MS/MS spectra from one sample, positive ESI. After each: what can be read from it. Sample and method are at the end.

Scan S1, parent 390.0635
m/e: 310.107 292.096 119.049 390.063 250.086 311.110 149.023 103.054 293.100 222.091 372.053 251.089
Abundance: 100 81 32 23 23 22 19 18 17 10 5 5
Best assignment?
Ion C18H16NO7S+; neutral C18H15NO7S, RDBE 12; structure open. RT = 210 s.
Peak formulas, by exact mass: 103.054: C8H7+; 119.049: C8H7O+; 149.023: C8H5O3+; 222.091: C15H12NO+ (C3H4O6S lost); 250.086: C16H12NO2+ (C2H4O5S lost); 292.096: C18H14NO3+ (H2O4S lost); 310.107: C18H16NO4+ (SO3 lost); 372.053: C18H14NO6S+ (H2O lost); 390.063: C18H16NO7S+ precursor

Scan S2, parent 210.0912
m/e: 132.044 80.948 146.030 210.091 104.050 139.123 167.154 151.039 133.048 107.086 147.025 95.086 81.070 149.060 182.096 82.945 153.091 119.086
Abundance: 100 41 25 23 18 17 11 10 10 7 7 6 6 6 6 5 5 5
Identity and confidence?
Likely formula C14H11NO ([M+H]+, ion C14H12NO+). Estimated probability 0.92. RT = 229 s.
Peak formulas, by exact mass: 104.050: C7H6N+ (C7H6O lost); 132.044: C8H6NO+ (C6H6 lost); 182.096: C13H12N+ (CO lost); 210.091: C14H12NO+ precursor

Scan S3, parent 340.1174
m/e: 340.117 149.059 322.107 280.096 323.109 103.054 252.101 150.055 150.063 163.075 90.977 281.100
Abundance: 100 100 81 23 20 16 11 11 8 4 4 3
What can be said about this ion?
Ion formula C19H18NO5+; adduct and structure open. Estimated probability 0.99. RT = 235 s.
Peak formulas, by exact mass: 103.054: C8H7+; 149.059: C9H9O2+ (C10H9NO3 lost); 150.055: C8H8NO2+ (C11H10O3 lost); 163.075: C10H11O2+ (C9H7NO3 lost); 252.101: C16H14NO2+ (C3H4O3 lost); 280.096: C17H14NO3+ (C2H4O2 lost); 322.107: C19H16NO4+ (H2O lost); 340.117: C19H18NO5+ precursor

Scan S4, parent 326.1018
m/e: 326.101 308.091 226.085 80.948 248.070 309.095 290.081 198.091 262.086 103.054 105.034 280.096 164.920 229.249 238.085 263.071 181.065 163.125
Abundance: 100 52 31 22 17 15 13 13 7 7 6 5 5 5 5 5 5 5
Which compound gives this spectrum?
Ion formula C18H16NO5+; adduct and structure open. Estimated probability 0.96. RT = 239 s.
Peak formulas, by exact mass: 103.054: C8H7+; 105.034: C7H5O+; 181.065: C13H9O+ (C5H7NO4 lost); 198.091: C13H12NO+ (C5H4O4 lost); 226.085: C14H12NO2+ (C4H4O3 lost); 238.085: C15H12NO2+ (C3H4O3 lost); 248.070: C16H10NO2+ (C2H6O3 lost); 262.086: C17H12NO2+ (CH2O2 + H2O lost); 263.071: C17H11O3+ (CH5NO2 lost); 280.096: C17H14NO3+ (CH2O2 lost); 290.081: C18H12NO3+ (2 H2O lost); 308.091: C18H14NO4+ (H2O lost); 326.101: C18H16NO5+ precursor

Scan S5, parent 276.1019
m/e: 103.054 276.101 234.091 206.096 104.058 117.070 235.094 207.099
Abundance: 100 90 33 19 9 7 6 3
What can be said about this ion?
Best structure, with high confidence: oxaprozin, O=C(O)CCc1nc(-c2ccccc2)c(-c2ccccc2)o1 (C18H15NO3, [M+H-H2O]+). Likely class: Azoles. Estimated probability 0.91. RT = 274 s.
Possible structures for C18H15NO3 [M+H-H2O]+ (probability): 0.91 oxaprozin, O=C(O)CCc1nc(-c2ccccc2)c(-c2ccccc2)o1; 0.09 other
Peak formulas, by exact mass: 103.054: C8H7+ (C10H7NO2 lost); 117.070: C9H9+ (C9H5NO2 lost); 206.096: C15H12N+ (C3H2O2 lost); 234.091: C16H12NO+ (C2H2O lost); 276.101: C18H14NO2+ precursor

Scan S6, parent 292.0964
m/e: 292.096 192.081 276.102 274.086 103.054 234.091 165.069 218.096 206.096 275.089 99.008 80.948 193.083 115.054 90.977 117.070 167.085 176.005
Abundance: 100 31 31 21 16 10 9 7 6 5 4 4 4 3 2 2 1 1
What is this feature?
Ion formula C18H14NO3+; adduct and structure open. Estimated probability 0.96. RT = 292 s.
Peak formulas, by exact mass: 99.008: C4H3O3+ (C14H11N lost); 103.054: C8H7+ (C10H7NO3 lost); 115.054: C9H7+ (C9H7NO3 lost); 117.070: C9H9+ (C9H5NO3 lost); 165.069: C13H9+ (C5H5NO3 lost); 192.081: C14H10N+ (C4H4O3 lost); 206.096: C15H12N+ (C3H2O3 lost); 218.096: C16H12N+ (C2H2O3 lost); 234.091: C16H12NO+ (C2H2O2 lost); 274.086: C18H12NO2+ (H2O lost); 292.096: C18H14NO3+ precursor

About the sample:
Source: Homo sapiens
Mass spectrometer: Q Exactive
Study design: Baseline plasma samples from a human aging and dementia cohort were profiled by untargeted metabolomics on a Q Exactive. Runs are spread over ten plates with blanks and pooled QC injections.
Material: blood plasma
Dataset: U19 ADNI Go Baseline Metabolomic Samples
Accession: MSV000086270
